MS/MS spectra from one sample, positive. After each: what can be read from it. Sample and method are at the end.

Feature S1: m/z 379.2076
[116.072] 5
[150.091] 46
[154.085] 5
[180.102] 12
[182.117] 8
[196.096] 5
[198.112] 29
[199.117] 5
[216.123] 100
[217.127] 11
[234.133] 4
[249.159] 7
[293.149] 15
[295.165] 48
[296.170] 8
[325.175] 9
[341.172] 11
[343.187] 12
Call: Likely formula C16H30N2O8 ([M+H]+, ion C16H31N2O8+). Likely class: Carboxylic acids and derivatives. Estimated probability 0.98. Observed at 0.6 min.
Structure candidates for C16H30N2O8 [M+H]+, most likely first: CC(C)C(NC(=O)C(NCC(=O)C(O)C(O)C(O)CO)C(C)C)C(=O)O (in silico), p=0.10; CC(C)C(NC(=O)C(NCC1(O)OCC(O)C(O)C1O)C(C)C)C(=O)O (in silico), p=0.04; other, p=0.86
Assigned peaks: 343.187 C16H27N2O6+ (loss of 2 H2O); 325.175 C16H25N2O5+ (loss of 3 H2O); 295.165 C15H23N2O4+ (loss of CH8O4); 293.149 C15H21N2O4+ (loss of CH10O4); 234.133 C10H20NO5+ (loss of C6H11NO3); 216.123 C10H18NO4+ (loss of C6H13NO4); 198.112 C10H16NO3+ (loss of C6H15NO5); 196.096 C10H14NO3+ (loss of C6H17NO5); 182.117 C10H16NO2+ (loss of C6H15NO6); 180.102 C10H14NO2+ (loss of C6H17NO6); 150.091 C9H12NO+

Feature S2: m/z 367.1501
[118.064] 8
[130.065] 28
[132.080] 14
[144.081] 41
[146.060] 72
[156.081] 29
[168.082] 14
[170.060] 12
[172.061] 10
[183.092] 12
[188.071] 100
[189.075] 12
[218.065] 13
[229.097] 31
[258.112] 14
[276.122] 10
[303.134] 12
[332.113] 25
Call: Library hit: 1-beta-D-Glucopyranosyl-L-tryptophan; C17H22N2O7; [M+H]+; NC(Cc1cn(C2OC(CO)C(O)C(O)C2O)c2ccccc12)C(=O)O. Compound class: Nucleoside and nucleotide analogues. Observed at 0.9 min.
Assigned peaks: 332.113 C17H18NO6+ (loss of H2O + NH3); 303.134 C16H19N2O4+ (loss of CH2O2 + H2O); 258.112 C15H16NO3+ (loss of C2H7NO4); 229.097 C13H13N2O2+ (loss of C4H10O5); 218.065 C8H12NO6+ (loss of C9H11NO); 188.071 C11H10NO2+ (loss of C6H13NO5); 183.092 C12H11N2+ (loss of C5H12O7); 172.061 C7H10NO4+ (loss of C10H13NO3); 170.060 C11H8NO+ (loss of C6H15NO6); 168.082 C12H10N+ (loss of C5H13NO7); 156.081 C11H10N+; 146.060 C9H8NO+; 144.081 C10H10N+; 132.080 C9H10N+; 130.065 C9H8N+ indolylmethyl (quinolinium); 118.064 C8H8N+

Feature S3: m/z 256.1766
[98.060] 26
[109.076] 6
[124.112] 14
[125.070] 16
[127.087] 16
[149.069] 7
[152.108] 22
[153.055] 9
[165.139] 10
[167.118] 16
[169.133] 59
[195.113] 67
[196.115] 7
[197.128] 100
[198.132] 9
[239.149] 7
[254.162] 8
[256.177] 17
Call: Likely formula C11H21N5O2 ([M+H]+, ion C11H22N5O2+). Likely class: Carboxylic acids and derivatives. Estimated probability 0.96. Observed at 0.5 min.
Structure candidates for C11H21N5O2 [M+H]+, most likely first: CC(C)C1NC(=O)C(CCCNC(=N)N)NC1=O (in silico), p=0.17; other, p=0.83
Assigned peaks: 256.177 C11H22N5O2+ precursor; 197.128 C10H17N2O2+ (loss of CH5N3); 195.113 C10H15N2O2+ (loss of CH7N3); 169.133 C9H17N2O+ (loss of C2H5N3O); 167.118 C9H15N2O+ (loss of C2H7N3O); 165.139 C10H17N2+ (loss of CH5N3O2); 152.108 C9H14NO+ (loss of C2H8N4O); 127.087 C6H11N2O+ (loss of C5H11N3O); 125.070 C6H9N2O+ (loss of C5H13N3O); 124.112 C8H14N+ (loss of C3H8N4O2); 109.076 C6H9N2+ (loss of C5H13N3O2); 98.060 C5H8NO+ (loss of C6H14N4O)

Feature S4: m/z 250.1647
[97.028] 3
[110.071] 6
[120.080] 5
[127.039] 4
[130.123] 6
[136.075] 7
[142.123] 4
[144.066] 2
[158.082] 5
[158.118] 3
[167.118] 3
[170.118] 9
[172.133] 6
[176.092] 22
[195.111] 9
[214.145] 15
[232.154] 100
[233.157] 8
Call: Likely formula C11H23NO5 ([M+H]+, ion C11H24NO5+). Likely class: Organooxygen compounds. Estimated probability 0.97. Observed at 0.5 min.
Structure candidates for C11H23NO5 [M+H]+, most likely first: 3,4,5,6-tetrahydroxy-2-(pentylamino)hexanal, CCCCCNC(C=O)C(O)C(O)C(O)CO, p=0.17; CC(C)CCNC(C=O)C(O)C(O)C(O)CO (in silico), p=0.06; CC(C)CCNCC1OC(O)(CO)C(O)C1O, p=0.04; other, p=0.73
Assigned peaks: 232.154 C11H22NO4+ (loss of H2O); 176.092 C7H14NO4+ (loss of C4H10O); 172.133 C9H18NO2+ (loss of C2H6O3); 170.118 C9H16NO2+ (loss of C2H8O3); 136.075 C8H10NO+ (loss of C3H14O4); 130.123 C7H16NO+ (loss of C4H8O4); 120.080 C8H10N+ (loss of C3H14O5)

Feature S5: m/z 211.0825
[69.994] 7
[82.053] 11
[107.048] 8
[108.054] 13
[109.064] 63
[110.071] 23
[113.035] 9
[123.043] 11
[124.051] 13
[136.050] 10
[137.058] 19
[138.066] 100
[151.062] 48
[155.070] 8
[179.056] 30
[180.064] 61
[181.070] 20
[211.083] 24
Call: Composition C8H11N4O3+; not identified further. Likely class: Imidazopyrimidines. Estimated probability 0.99. Observed at 1.3 min.
Assigned peaks: 211.083 C8H11N4O3+ precursor; 180.064 C7H8N4O2+•; 179.056 C7H7N4O2+ (loss of CH4O); 151.062 C6H7N4O+ (loss of C2H4O2); 138.066 C6H8N3O+ (loss of C2H3NO2); 137.058 C6H7N3O+•; 124.051 C5H6N3O+ (loss of C3H5NO2); 123.043 C5H5N3O+•; 113.035 C4H5N2O2+ (loss of C4H6N2O); 110.071 C5H8N3+ (loss of C3H3NO3); 109.064 C5H7N3+•

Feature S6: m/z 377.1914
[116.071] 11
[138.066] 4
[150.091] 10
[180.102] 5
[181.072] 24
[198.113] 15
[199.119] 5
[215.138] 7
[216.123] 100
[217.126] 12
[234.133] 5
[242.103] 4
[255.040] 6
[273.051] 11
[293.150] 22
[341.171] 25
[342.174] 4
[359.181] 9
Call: Likely formula C16H28N2O8 ([M+H]+, ion C16H29N2O8+). Likely class: Carboxylic acids and derivatives. Estimated probability 0.98. Observed at 0.7 min.
Structure candidates for C16H28N2O8 [M+H]+, most likely first: CC(C)C(NCC(=O)C(O)C(O)C(O)CO)C(=O)N1CCCC1C(=O)O (in silico), p=0.14; other, p=0.86
Assigned peaks: 359.181 C16H27N2O7+ (loss of H2O); 341.171 C16H25N2O6+ (loss of 2 H2O); 293.150 C15H21N2O4+ (loss of CH8O4); 242.103 C11H16NO5+ (loss of C5H13NO3); 234.133 C10H20NO5+ (loss of C6H9NO3); 216.123 C10H18NO4+ (loss of C6H11NO4); 198.113 C10H16NO3+ (loss of C6H13NO5); 180.102 C10H14NO2+ (loss of C6H15NO6); 150.091 C9H12NO+; 116.071 C5H10NO2+

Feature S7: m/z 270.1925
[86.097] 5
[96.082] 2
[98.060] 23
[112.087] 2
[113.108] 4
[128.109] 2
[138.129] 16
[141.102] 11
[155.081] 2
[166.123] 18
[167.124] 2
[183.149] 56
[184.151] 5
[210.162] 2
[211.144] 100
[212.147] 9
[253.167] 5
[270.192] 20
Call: Likely formula C12H23N5O2 ([M+H]+, ion C12H24N5O2+). Likely class: Carboxylic acids and derivatives. Estimated probability 0.98. Observed at 0.9 min.
Structure candidates for C12H23N5O2 [M+H]+, most likely first: cyclo(L-Leu-Arg), CC(C)CC1NC(=O)C(CCCNC(=N)N)NC1=O, p=0.44; CCC(C)C1NC(=O)C(CCCNC(=N)N)NC1=O (in silico), p=0.07; other, p=0.49
Assigned peaks: 270.192 C12H24N5O2+ precursor; 253.167 C12H21N4O2+ (loss of NH3); 211.144 C11H19N2O2+ (loss of CH5N3); 183.149 C10H19N2O+ (loss of C2H5N3O); 166.123 C10H16NO+ (loss of C2H8N4O); 141.102 C7H13N2O+ (loss of C5H11N3O); 138.129 C9H16N+ (loss of C3H8N4O2); 98.060 C5H8NO+ (loss of C7H16N4O); 86.097 C5H12N+ (loss of C7H12N4O2)

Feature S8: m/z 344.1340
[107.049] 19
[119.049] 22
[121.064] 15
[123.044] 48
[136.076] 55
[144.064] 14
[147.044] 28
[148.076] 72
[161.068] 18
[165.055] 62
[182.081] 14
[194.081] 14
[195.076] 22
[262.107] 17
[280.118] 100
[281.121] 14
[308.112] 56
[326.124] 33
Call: Composition C15H22NO8+; not identified further. Likely class: Carboxylic acids and derivatives. Estimated probability 1.00. Observed at 0.4 min.
Assigned peaks: 326.124 C15H20NO7+ (loss of H2O); 308.112 C15H18NO6+ (loss of 2 H2O); 280.118 C14H18NO5+ (loss of CH2O2 + H2O); 262.107 C14H16NO4+ (loss of CH6O4); 194.081 C10H12NO3+ (loss of C5H10O5); 182.081 C9H12NO3+ (loss of C6H10O5); 165.055 C9H9O3+ (loss of C6H13NO5); 148.076 C9H10NO+ (loss of C6H12O7); 147.044 C9H7O2+ (loss of C6H15NO6); 136.076 C8H10NO+; 123.044 C7H7O2+; 121.064 C8H9O+; 119.049 C8H7O+; 107.049 C7H7O+

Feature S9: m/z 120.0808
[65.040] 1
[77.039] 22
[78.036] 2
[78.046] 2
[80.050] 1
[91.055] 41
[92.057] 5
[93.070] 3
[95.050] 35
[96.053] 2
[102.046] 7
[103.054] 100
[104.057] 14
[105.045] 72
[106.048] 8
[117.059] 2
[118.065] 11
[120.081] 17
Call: Composition C8H10N+; not identified further. Possibly formed in the source. Estimated probability 1.00. Observed at 0.5 min.
Assigned peaks: 120.081 C8H10N+ precursor; 103.054 C8H7+ (loss of NH3); 91.055 C7H7+ (loss of CH3N); 77.039 C6H5+ (loss of C2H5N)

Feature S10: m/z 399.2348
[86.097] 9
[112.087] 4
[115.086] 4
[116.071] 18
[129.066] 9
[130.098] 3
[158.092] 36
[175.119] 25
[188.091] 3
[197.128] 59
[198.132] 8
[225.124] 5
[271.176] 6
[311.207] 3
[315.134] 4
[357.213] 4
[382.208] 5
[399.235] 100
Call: Likely formula C17H30N6O5 ([M+H]+, ion C17H31N6O5+). Likely class: Polypeptides. Estimated probability 0.97. Observed at 0.9 min.
Structure candidates for C17H30N6O5 [M+H]+, most likely first: CC(C)CC(NC(=O)C1CCC(=O)N1)C(=O)NC(CCCN=C(N)N)C(=O)O, p=0.45; Pyroglutamylisoleucylarginine, CCC(C)C(NC(=O)C1CCC(=O)N1)C(=O)NC(CCCN=C(N)N)C(=O)O, p=0.12; other, p=0.43
Assigned peaks: 399.235 C17H31N6O5+ precursor; 382.208 C17H28N5O5+ (loss of NH3); 357.213 C16H29N4O5+ (loss of CH2N2); 311.207 C15H27N4O3+ (loss of C2H4N2O2); 271.176 C12H23N4O3+ (loss of C5H8N2O2); 225.124 C11H17N2O3+ (loss of C6H14N4O2); 197.128 C10H17N2O2+; 188.091 C8H14NO4+; 175.119 C6H15N4O2+; 158.092 C6H12N3O2+; 130.098 C5H12N3O+; 129.066 C5H9N2O2+; 116.071 C5H10NO2+; 115.086 C5H11N2O+; 112.087 C5H10N3+; 86.097 C5H12N+

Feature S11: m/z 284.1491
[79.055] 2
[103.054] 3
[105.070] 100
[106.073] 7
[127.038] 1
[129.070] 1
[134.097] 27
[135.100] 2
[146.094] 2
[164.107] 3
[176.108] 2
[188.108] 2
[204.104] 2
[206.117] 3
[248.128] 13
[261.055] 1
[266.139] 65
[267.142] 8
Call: Likely formula C14H21NO5 ([M+H]+, ion C14H22NO5+). Estimated probability 0.98. Observed at 0.8 min.
Structure candidates for C14H21NO5 [M+H]+, most likely first: 3,4,5,6-tetrahydroxy-2-(2-phenylethylamino)hexanal, O=CC(NCCc1ccccc1)C(O)C(O)C(O)CO, p=0.14; OCC1OC(O)(CNCCc2ccccc2)C(O)C1O (in silico), p=0.05; OC1COC(O)(CNCCc2ccccc2)C(O)C1O (in silico), p=0.05; OCC1(O)OC(CNCCc2ccccc2)C(O)C1O, p=0.03; other, p=0.73
Assigned peaks: 266.139 C14H20NO4+ (loss of H2O); 248.128 C14H18NO3+ (loss of 2 H2O); 134.097 C9H12N+ (loss of C5H10O5); 105.070 C8H9+ (loss of C6H13NO5)

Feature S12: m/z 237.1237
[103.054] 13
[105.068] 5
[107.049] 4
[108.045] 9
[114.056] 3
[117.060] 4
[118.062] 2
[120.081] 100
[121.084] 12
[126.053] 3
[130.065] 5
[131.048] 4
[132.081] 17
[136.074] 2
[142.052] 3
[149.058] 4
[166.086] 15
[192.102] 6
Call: Likely formula C12H16N2O3 ([M+H]+, ion C12H17N2O3+). Likely class: Carboxylic acids and derivatives. Estimated probability 0.93. Observed at 1.0 min.
Structure candidates for C12H16N2O3 [M+H]+, most likely first: 2-(ethylcarbamoylamino)-3-phenylpropanoic acid, CCNC(=O)NC(Cc1ccccc1)C(=O)O, p=0.14; Ala-phe, CC(N)C(=O)NC(Cc1ccccc1)C(=O)O, p=0.11; beta-Ala-Phe, NCCC(=O)NC(Cc1ccccc1)C(=O)O, p=0.05; other, p=0.70
Assigned peaks: 192.102 C11H14NO2+ (loss of CH3NO); 166.086 C9H12NO2+ (loss of C3H5NO); 132.081 C9H10N+ (loss of C3H7NO3); 130.065 C9H8N+ (loss of C3H9NO3); 120.081 C8H10N+ (loss of C4H7NO3); 108.045 C6H6NO+ (loss of C6H11NO2); 107.049 C7H7O+ (loss of C5H10N2O2); 103.054 C8H7+ (loss of C4H10N2O3)

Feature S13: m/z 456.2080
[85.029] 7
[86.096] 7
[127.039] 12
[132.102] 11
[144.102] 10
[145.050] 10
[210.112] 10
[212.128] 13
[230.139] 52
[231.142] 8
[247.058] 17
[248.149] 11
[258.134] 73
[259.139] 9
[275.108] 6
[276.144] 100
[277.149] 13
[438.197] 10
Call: Likely formula C18H33NO12 ([M+H]+, ion C18H34NO12+). Estimated probability 0.97. Observed at 0.4 min.
Structure candidates for C18H33NO12 [M+H]+, most likely first: CC(C)CC(NCC1(O)OCC(O)C(OC2OC(CO)C(O)C(O)C2O)C1O)C(=O)O, p=0.23; CC(C)CC(NCC1(O)OC(CO)C(OC2OC(CO)C(O)C(O)C2O)C1O)C(=O)O, p=0.13; other, p=0.64
Assigned peaks: 438.197 C18H32NO11+ (loss of H2O); 276.144 C12H22NO6+ (loss of C6H12O6); 258.134 C12H20NO5+ (loss of C6H14O7); 248.149 C11H22NO5+; 230.139 C11H20NO4+; 212.128 C11H18NO3+; 210.112 C11H16NO3+; 145.050 C6H9O4+; 144.102 C7H14NO2+; 132.102 C6H14NO2+; 127.039 C6H7O3+; 86.096 C5H12N+; 85.029 C4H5O2+

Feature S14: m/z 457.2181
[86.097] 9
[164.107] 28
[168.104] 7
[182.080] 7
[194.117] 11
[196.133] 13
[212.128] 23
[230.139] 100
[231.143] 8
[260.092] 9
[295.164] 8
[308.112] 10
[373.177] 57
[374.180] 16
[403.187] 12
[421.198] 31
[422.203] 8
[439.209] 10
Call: Likely formula C21H32N2O9 ([M+H]+, ion C21H33N2O9+). Likely class: Carboxylic acids and derivatives. Estimated probability 0.97. Observed at 1.1 min.
Assigned peaks: 439.209 C21H31N2O8+ (loss of H2O); 421.198 C21H29N2O7+ (loss of 2 H2O); 403.187 C21H27N2O6+ (loss of 3 H2O); 373.177 C20H25N2O5+ (loss of CH8O4); 308.112 C15H18NO6+ (loss of C6H15NO3); 230.139 C11H20NO4+; 212.128 C11H18NO3+; 196.133 C11H18NO2+; 194.117 C11H16NO2+; 164.107 C10H14NO+; 86.097 C5H12N+

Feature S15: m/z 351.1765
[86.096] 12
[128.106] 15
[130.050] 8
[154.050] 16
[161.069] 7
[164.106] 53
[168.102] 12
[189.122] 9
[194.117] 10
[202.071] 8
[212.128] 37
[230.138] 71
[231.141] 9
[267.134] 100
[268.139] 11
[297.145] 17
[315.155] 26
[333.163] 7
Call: Likely formula C14H26N2O8 ([M+H]+, ion C14H27N2O8+). Likely class: Carboxylic acids and derivatives. Estimated probability 0.99. Observed at 0.5 min.
Structure candidates for C14H26N2O8 [M+H]+, most likely first: CC(C)CC(NCC(=O)C(O)C(O)C(O)CO)C(=O)NCC(=O)O (in silico), p=0.10; CCC(C)C(NCC(=O)C(O)C(O)C(O)CO)C(=O)NCC(=O)O (in silico), p=0.04; other, p=0.86
Assigned peaks: 315.155 C14H23N2O6+ (loss of 2 H2O); 297.145 C14H21N2O5+ (loss of 3 H2O); 267.134 C13H19N2O4+ (loss of CH8O4); 230.138 C11H20NO4+ (loss of C3H7NO4); 212.128 C11H18NO3+ (loss of C3H9NO5); 202.071 C8H12NO5+ (loss of C6H15NO3); 194.117 C11H16NO2+ (loss of C3H11NO6); 168.102 C9H14NO2+ (loss of C5H13NO6); 164.106 C10H14NO+ (loss of C4H13NO7); 154.050 C7H8NO3+ (loss of C7H19NO5); 130.050 C5H8NO3+; 128.106 C7H14NO+; 86.096 C5H12N+

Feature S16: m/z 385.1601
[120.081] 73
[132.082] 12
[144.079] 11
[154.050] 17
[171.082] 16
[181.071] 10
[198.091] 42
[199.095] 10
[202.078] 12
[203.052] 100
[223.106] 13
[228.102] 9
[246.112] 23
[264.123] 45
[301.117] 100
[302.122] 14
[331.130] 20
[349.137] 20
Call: Likely formula C17H24N2O8 ([M+H]+, ion C17H25N2O8+). Likely class: Carboxylic acids and derivatives. Estimated probability 0.96. Observed at 0.8 min.
Structure candidates for C17H24N2O8 [M+H]+, most likely first: O=C(O)CNC(=O)C(Cc1ccccc1)NCC(=O)C(O)C(O)C(O)CO (in silico), p=0.09; O=C(O)CNC(=O)C(Cc1ccccc1)NCC1(O)OC(CO)C(O)C1O (in silico), p=0.06; other, p=0.85
Assigned peaks: 331.130 C17H19N2O5+ (loss of 3 H2O); 301.117 C13H19NO7+•; 264.123 C14H18NO4+ (loss of C3H7NO4); 246.112 C14H16NO3+ (loss of C3H9NO5); 228.102 C14H14NO2+ (loss of C3H11NO6); 203.052 C3H11N2O8+ (loss of C14H14); 202.078 C16H10+•; 198.091 C13H12NO+ (loss of C4H13NO7); 181.071 C6H13O6+; 171.082 C12H11O+; 154.050 C7H8NO3+; 120.081 C8H10N+

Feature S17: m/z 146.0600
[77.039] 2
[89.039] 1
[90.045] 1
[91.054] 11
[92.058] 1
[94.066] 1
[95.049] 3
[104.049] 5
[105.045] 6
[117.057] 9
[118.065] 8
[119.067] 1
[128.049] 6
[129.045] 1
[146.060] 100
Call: Composition C9H8NO+; not identified further. Estimated probability 1.00. Observed at 1.2 min.
Assigned peaks: 146.060 C9H8NO+ precursor; 128.049 C9H6N+ (loss of H2O); 118.065 C8H8N+ (loss of CO); 117.057 C8H7N+•; 104.049 C7H6N+ (loss of C2H2O); 91.054 C7H7+ (loss of C2HNO); 89.039 C7H5+ (loss of C2H3NO); 77.039 C6H5+ (loss of C3H3NO)

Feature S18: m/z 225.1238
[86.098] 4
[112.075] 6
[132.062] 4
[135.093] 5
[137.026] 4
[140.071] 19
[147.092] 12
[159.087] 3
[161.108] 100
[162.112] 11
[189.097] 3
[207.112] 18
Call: Likely formula C11H16N2O3 ([M+H]+, ion C11H17N2O3+). Estimated probability 0.95. Observed at 1.1 min.
Assigned peaks: 207.112 C11H15N2O2+ (loss of H2O); 161.108 C10H13N2+ (loss of CH2O2 + H2O); 147.092 C9H11N2+ (loss of C2H6O3); 140.071 C7H10NO2+ (loss of C4H7NO); 135.093 C8H11N2+ (loss of C3H6O3)

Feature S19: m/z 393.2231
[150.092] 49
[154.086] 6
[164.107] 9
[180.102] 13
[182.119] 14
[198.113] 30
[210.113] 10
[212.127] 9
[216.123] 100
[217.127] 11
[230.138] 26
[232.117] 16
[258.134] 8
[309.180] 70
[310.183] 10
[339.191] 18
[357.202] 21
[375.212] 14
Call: Likely formula C17H32N2O8 ([M+H]+, ion C17H33N2O8+). Likely class: Carboxylic acids and derivatives. Estimated probability 0.98. Observed at 1.4 min.
Assigned peaks: 375.212 C17H31N2O7+ (loss of H2O); 357.202 C17H29N2O6+ (loss of 2 H2O); 339.191 C17H27N2O5+ (loss of 3 H2O); 309.180 C16H25N2O4+ (loss of CH8O4); 258.134 C12H20NO5+ (loss of C5H13NO3); 230.138 C11H20NO4+ (loss of C6H13NO4); 216.123 C10H18NO4+ (loss of C7H15NO4); 210.113 C11H16NO3+ (loss of C6H17NO5); 198.113 C10H16NO3+ (loss of C7H17NO5); 182.119 C10H16NO2+; 180.102 C10H14NO2+; 164.107 C10H14NO+; 154.086 C8H12NO2+; 150.092 C9H12NO+

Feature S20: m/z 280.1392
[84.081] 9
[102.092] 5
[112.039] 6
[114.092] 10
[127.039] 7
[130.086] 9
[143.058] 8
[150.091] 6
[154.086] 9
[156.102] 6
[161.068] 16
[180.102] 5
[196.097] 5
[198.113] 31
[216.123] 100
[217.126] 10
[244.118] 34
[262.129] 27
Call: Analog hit: a known compound | CC(C)(C)C(N)C(=O)OCC(=O)C(O)C(O)C(O)CO | [M+H]+ | delta -14.0157 | -CH2. 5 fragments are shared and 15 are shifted. So [M+H]+ of C11H21NO7. The link is tentative. Observed at 0.3 min.
Assigned peaks: 262.129 C11H20NO6+ (loss of H2O); 244.118 C11H18NO5+ (loss of 2 H2O); 216.123 C10H18NO4+ (loss of CH2O2 + H2O); 198.113 C10H16NO3+ (loss of CH6O4); 196.097 C10H14NO3+ (loss of CH8O4); 156.102 C8H14NO2+ (loss of C3H8O5); 154.086 C8H12NO2+ (loss of C3H10O5); 150.091 C9H12NO+ (loss of C2H10O6); 130.086 C6H12NO2+ (loss of C5H10O5); 114.092 C6H12NO+ (loss of C5H10O6); 102.092 C5H12NO+ (loss of C6H10O6); 84.081 C5H10N+ (loss of C6H12O7)

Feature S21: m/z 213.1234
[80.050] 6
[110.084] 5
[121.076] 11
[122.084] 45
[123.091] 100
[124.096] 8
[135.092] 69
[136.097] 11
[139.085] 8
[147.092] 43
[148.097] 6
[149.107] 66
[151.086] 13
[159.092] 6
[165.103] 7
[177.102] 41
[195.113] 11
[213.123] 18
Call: Likely formula C10H16N2O3 ([M+H]+, ion C10H17N2O3+). Likely class: Diazines. Estimated probability 0.99. Observed at 0.8 min.
Structure candidates for C10H16N2O3 [M+H]+, most likely first: 4-(5,6-dimethylpyrazin-2-yl)butane-1,2,3-triol, Cc1ncc(CC(O)C(O)CO)nc1C, p=0.13; Cc1cnc(C)c(CC(O)C(O)CO)n1 (in silico), p=0.06; Cc1cnc(CC(O)C(O)CO)c(C)n1 (in silico), p=0.03; other, p=0.78
Assigned peaks: 213.123 C10H17N2O3+ precursor; 195.113 C10H15N2O2+ (loss of H2O); 177.102 C10H13N2O+ (loss of 2 H2O); 165.103 C9H13N2O+ (loss of CH4O2); 159.092 C10H11N2+ (loss of 3 H2O); 151.086 C8H11N2O+ (loss of C2H6O2); 149.107 C9H13N2+ (loss of CH2O2 + H2O); 147.092 C9H11N2+ (loss of CH6O3); 135.092 C8H11N2+ (loss of C2H6O3); 123.091 C7H11N2+ (loss of C3H6O3); 122.084 C7H10N2+•; 121.076 C7H9N2+ (loss of C3H8O3); 80.050 C5H6N+ (loss of C5H11NO3)

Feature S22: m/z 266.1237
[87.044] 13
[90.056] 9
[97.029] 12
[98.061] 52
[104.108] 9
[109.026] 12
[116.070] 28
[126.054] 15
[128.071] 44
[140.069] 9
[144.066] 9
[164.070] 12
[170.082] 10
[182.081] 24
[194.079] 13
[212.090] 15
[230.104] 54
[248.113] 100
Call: Likely formula C10H19NO7 ([M+H]+, ion C10H20NO7+). Likely class: Carboxylic acids and derivatives. Estimated probability 0.96. Observed at 0.3 min.
Structure candidates for C10H19NO7 [M+H]+, most likely first: 1-[(3-carboxypropyl)amino]-1-deoxy-fructofuranose, O=C(O)CCCNCC1(O)OC(CO)C(O)C1O, p=0.30; O=C(O)CCCNCC1(O)OCC(O)C(O)C1O, p=0.09; O=C(O)CCCNC1C(O)OC(CO)C(O)C1O, p=0.06; O=C(O)CCCNCC(=O)C(O)C(O)C(O)CO, p=0.04; O=C(O)CCCNCC1OC(O)(CO)C(O)C1O, p=0.03; other, p=0.48
Assigned peaks: 248.113 C10H18NO6+ (loss of H2O); 182.081 C9H12NO3+ (loss of CH8O4); 170.082 C8H12NO3+ (loss of C2H8O4); 144.066 C6H10NO3+ (loss of C4H10O4); 128.071 C6H10NO2+ (loss of C4H10O5); 116.070 C5H10NO2+ (loss of C5H10O5); 104.108 C5H14NO+ (loss of C5H6O6); 98.061 C5H8NO+ (loss of C5H12O6); 97.029 C5H5O2+ (loss of C5H15NO5); 87.044 C4H7O2+ (loss of C6H13NO5)

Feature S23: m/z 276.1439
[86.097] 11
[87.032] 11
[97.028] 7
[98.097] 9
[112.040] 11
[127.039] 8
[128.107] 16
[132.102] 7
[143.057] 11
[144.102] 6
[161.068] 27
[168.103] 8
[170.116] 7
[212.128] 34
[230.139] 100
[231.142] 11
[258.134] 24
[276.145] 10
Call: Composition C12H22NO6+; not identified further. Likely class: Carboxylic acids and derivatives. Estimated probability 1.00. Observed at 0.4 min.
Assigned peaks: 276.145 C12H22NO6+ precursor; 258.134 C12H20NO5+ (loss of H2O); 230.139 C11H20NO4+ (loss of CH2O2); 212.128 C11H18NO3+ (loss of CH2O2 + H2O); 144.102 C7H14NO2+ (loss of C5H8O4); 132.102 C6H14NO2+ (loss of C6H8O4); 128.107 C7H14NO+ (loss of C5H8O5); 127.039 C6H7O3+ (loss of C6H15NO3); 112.040 C5H6NO2+ (loss of C7H16O4); 98.097 C6H12N+ (loss of C6H10O6); 97.028 C5H5O2+ (loss of C7H17NO4); 86.097 C5H12N+ (loss of C7H10O6)

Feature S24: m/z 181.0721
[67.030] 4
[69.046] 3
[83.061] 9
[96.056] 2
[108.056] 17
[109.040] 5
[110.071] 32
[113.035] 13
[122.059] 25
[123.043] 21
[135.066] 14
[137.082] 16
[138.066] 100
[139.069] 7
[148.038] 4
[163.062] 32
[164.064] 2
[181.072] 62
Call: [M+H]+ of Theobromine (C7H8N4O2); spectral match. Cn1cnc2c1c(=O)[nH]c(=O)n2C. Compound class: Organoheterocyclic compounds / Imidazopyrimidines. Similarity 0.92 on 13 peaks. Observed at 0.7 min.
Assigned peaks: 181.072 C7H9N4O2+ precursor; 163.062 C7H7N4O+ (loss of H2O); 138.066 C6H8N3O+ (loss of HNCO); 137.082 C6H9N4+ (loss of CO2); 135.066 C6H7N4+ (loss of CH2O2); 123.043 C5H5N3O+•; 122.059 C5H6N4+•; 113.035 C4H5N2O2+ (loss of C3H4N2); 110.071 C5H8N3+ (loss of C2HNO2); 109.040 C5H5N2O+ (loss of C2H4N2O); 108.056 C5H6N3+ (loss of C2H3NO2); 83.061 C4H7N2+ (loss of C3H2N2O2)

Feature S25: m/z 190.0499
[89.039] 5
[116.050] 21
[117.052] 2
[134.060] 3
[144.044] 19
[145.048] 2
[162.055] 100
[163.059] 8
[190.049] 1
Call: Level 2: Kynurenic acid | C10H7NO3 | [M+H]+ | O=C(O)c1cc(=O)c2ccccc2[nH]1 The spectrum does not separate it from 1-oxo-1,2-dihydroisoquinoline-3-carboxylic acid (O=C(O)c1cc2ccccc2c(=O)[nH]1). (Quinolines and derivatives). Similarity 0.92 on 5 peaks. Observed at 1.4 min.
Assigned peaks: 190.049 C10H8NO3+ precursor; 162.055 C9H8NO2+ (loss of CO); 144.044 C9H6NO+ (loss of CH2O2); 134.060 C8H8NO+ (loss of C2O2); 116.050 C8H6N+ (loss of C2H2O3); 89.039 C7H5+ (loss of C3H3NO3)

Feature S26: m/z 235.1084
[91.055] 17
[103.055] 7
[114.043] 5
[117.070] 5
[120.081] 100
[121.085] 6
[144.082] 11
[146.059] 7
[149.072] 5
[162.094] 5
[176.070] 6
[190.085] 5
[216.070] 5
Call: Likely formula C12H14N2O3 ([M+H]+, ion C12H15N2O3+). Likely class: Carboxylic acids and derivatives. Estimated probability 0.96. Observed at 1.2 min.
Structure candidates for C12H14N2O3 [M+H]+, most likely first: CYCLO(-PHE-SER), O=C1NC(Cc2ccccc2)C(=O)NC1CO, p=0.43; 6-benzyl-3-hydroxy-3-methylpiperazine-2,5-dione, CC1(O)NC(=O)C(Cc2ccccc2)NC1=O, p=0.06; NC(CO)C1=NC(Cc2ccccc2)C(=O)O1 (in silico), p=0.03; other, p=0.48
Assigned peaks: 176.070 C10H10NO2+ (loss of C2H5NO); 149.072 C8H9N2O+ (loss of C4H6O2); 144.082 C10H10N+ (loss of C2H5NO3); 120.081 C8H10N+ (loss of C4H5NO3); 117.070 C9H9+ (loss of C3H6N2O3); 103.055 C8H7+ (loss of C4H8N2O3); 91.055 C7H7+ (loss of C5H8N2O3)

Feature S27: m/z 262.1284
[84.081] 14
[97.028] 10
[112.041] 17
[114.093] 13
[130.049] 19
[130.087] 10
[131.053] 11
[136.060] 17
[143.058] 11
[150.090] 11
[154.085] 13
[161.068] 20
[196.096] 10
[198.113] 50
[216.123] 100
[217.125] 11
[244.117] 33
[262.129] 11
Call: Composition C11H20NO6+; not identified further. Likely class: Carboxylic acids and derivatives. Estimated probability 0.99. Observed at 0.3 min.
Structure candidates for C11H21NO7 [M+H-H2O]+, most likely first: CC(C)C(NCC(=O)C(O)C(O)C(O)CO)C(=O)O, p=0.14; N-(1-deoxy-fructopyranos-1-yl)-valine betaine, CC(C)C(NCC1(O)OCC(O)C(O)C1O)C(=O)O, p=0.08; N-(1-Deoxy-1-fructosyl)valine, CC(C)C(NCC1(O)OC(CO)C(O)C1O)C(=O)O, p=0.07; other, p=0.71
Assigned peaks: 262.129 C11H20NO6+ precursor; 216.123 C10H18NO4+ (loss of CH2O2); 198.113 C10H16NO3+ (loss of CH2O2 + H2O); 196.096 C10H14NO3+ (loss of CH6O3); 136.060 C4H10NO4+ (loss of C7H10O2); 130.087 C6H12NO2+ (loss of C5H8O4); 130.049 C5H8NO3+ (loss of C6H12O3); 97.028 C5H5O2+ (loss of C6H15NO4); 84.081 C5H10N+ (loss of C6H10O6)

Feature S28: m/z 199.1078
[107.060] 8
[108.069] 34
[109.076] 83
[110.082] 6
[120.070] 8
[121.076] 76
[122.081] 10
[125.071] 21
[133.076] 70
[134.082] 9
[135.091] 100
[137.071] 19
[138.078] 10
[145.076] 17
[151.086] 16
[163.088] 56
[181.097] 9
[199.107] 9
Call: Likely formula C9H14N2O3 ([M+H]+, ion C9H15N2O3+). Likely class: Diazines. Estimated probability 1.00. Observed at 0.5 min.
Structure candidates for C9H14N2O3 [M+H]+, most likely first: 2-Methyl-3-(2',3',4'-trihydroxybutyl)pyrazine, Cc1nccnc1CC(O)C(O)CO, p=0.36; 4-(6-methylpyrazin-2-yl)butane-1,2,3-triol, Cc1cncc(CC(O)C(O)CO)n1, p=0.17; other, p=0.47
Assigned peaks: 199.107 C9H15N2O3+ precursor; 181.097 C9H13N2O2+ (loss of H2O); 163.088 C9H11N2O+ (loss of 2 H2O); 151.086 C8H11N2O+ (loss of CH4O2); 145.076 C9H9N2+ (loss of 3 H2O); 137.071 C7H9N2O+ (loss of C2H6O2); 135.091 C8H11N2+ (loss of CH2O2 + H2O); 133.076 C8H9N2+ (loss of CH6O3); 125.071 C6H9N2O+ (loss of C3H6O2); 121.076 C7H9N2+ (loss of C2H6O3); 109.076 C6H9N2+ (loss of C3H6O3); 108.069 C6H8N2+•; 107.060 C6H7N2+ (loss of C3H8O3)

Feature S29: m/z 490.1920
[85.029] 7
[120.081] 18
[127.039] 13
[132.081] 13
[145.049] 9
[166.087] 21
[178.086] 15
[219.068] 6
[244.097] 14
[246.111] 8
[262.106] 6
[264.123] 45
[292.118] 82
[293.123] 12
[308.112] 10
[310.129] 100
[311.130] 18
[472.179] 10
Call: Likely formula C21H31NO12 ([M+H]+, ion C21H32NO12+). Likely class: Carboxylic acids and derivatives. Estimated probability 0.98. Observed at 0.6 min.
Structure candidates for C21H31NO12 [M+H]+, most likely first: O=C(O)C(Cc1ccccc1)NCC1(O)OCC(O)C(OC2OC(CO)C(O)C(O)C2O)C1O, p=0.24; O=C(O)C(Cc1ccccc1)NCC1(O)OC(CO)C(OC2OC(CO)C(O)C(O)C2O)C1O (in silico), p=0.06; other, p=0.70
Assigned peaks: 310.129 C15H20NO6+ (loss of C6H12O6); 308.112 C15H18NO6+ (loss of C6H14O6); 292.118 C15H18NO5+ (loss of C6H14O7); 264.123 C14H18NO4+; 244.097 C14H14NO3+; 178.086 C10H12NO2+; 166.087 C9H12NO2+; 145.049 C6H9O4+; 132.081 C9H10N+; 127.039 C6H7O3+; 120.081 C8H10N+; 85.029 C4H5O2+

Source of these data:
Source given for the study: food metagenome
MS platform: maXis
Preparation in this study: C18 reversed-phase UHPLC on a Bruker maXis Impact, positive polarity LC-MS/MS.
Study design: A test dataset of diverse food samples (plant, meat, dairy, fish, processed foods) analysed by untargeted LC-MS/MS for a food ontology and metabolomics workshop. Each run is a different food item; no experimental intervention is designed.
Sample metadata: rerun: yes; material: chocolate cake; method: maXis Impact C18 RP-UHPLC positive mode; setting: food
Title: GFOP CMI workshop test data
